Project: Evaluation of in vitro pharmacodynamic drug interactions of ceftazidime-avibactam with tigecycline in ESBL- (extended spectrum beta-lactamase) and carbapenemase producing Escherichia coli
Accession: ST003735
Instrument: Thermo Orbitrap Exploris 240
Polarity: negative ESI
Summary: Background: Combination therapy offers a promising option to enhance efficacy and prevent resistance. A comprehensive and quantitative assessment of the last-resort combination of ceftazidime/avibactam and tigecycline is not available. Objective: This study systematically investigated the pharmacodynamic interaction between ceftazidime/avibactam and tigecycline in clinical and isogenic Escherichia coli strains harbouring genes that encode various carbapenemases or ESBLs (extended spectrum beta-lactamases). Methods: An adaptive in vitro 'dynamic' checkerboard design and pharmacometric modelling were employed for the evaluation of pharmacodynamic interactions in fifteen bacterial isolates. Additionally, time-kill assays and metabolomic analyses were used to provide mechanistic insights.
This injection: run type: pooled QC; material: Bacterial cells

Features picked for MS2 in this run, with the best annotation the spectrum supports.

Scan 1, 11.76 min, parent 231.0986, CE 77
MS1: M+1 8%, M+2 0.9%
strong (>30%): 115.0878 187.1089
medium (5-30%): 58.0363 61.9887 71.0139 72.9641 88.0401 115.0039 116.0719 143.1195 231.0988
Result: Fragment formulas: 187.1089 C8H15N2O3-, 115.0878 C5H11N2O-, 115.0039 C4H3O4-. Composition C9H15N2O5-; not identified further.

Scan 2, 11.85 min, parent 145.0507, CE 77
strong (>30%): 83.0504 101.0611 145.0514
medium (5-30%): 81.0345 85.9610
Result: Composition C6H9O4-; not identified further.

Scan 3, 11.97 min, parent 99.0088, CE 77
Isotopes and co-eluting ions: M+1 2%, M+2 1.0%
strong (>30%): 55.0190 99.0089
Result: C4H3O3-; most likely C4H4O3 as [M-H]-. No structure assigned.
Possible structures for C4H4O3 [M-H]- (probability): 30% Succinic anhydride, O=C1CCC(=O)O1; 70% none of these

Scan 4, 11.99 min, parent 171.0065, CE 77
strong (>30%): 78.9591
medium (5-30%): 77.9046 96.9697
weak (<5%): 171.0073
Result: Main product ions: 96.9697 H2O4P-, 78.9591 O3P-. C3H8O6P-; most likely C3H9O6P as [M-H]-. No structure assigned.
Possible structures for C3H9O6P [M-H]- (probability): 41% Glycerol 3-phosphate, O=P(O)(O)OCC(O)CO; 13% Glycerol 2-phosphate, O=P(O)(O)OC(CO)CO; 10% 1,1-dihydroxypropan-2-yl dihydrogen phosphate, CC(OP(=O)(O)O)C(O)O; 36% none of these

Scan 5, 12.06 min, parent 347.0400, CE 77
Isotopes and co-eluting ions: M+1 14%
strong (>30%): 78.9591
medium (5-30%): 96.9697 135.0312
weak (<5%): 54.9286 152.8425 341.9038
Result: Inosine-5'-monophosphate, O=c1nc[nH]c2c1ncn2C1OC(COP(=O)(O)O)C(O)C1O; C10H13N4O8P, [M-H]-. No standard was run. Likely class: Purine nucleotides.
Possible structures for C10H13N4O8P [M-H]- (probability): 90% Inosine-5'-monophosphate, O=c1nc[nH]c2c1ncn2C1OC(COP(=O)(O)O)C(O)C1O; 10% none of these

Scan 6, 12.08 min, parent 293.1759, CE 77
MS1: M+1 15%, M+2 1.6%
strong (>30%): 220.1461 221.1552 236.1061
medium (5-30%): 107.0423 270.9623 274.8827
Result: Unknown.

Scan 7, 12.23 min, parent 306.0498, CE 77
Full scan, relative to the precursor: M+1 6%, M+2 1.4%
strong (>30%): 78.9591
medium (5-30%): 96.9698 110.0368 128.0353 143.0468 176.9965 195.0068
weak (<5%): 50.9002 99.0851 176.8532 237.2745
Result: Level 2: 2'-deoxycytidine 5'-monophosphate | C9H14N3O7P | [M-H]- | Nc1ccn(C2CC(O)C(COP(=O)(O)O)O2)c(=O)n1

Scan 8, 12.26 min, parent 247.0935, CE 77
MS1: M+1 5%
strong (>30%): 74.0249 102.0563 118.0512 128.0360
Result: Composition C9H15N2O6-; not identified further.
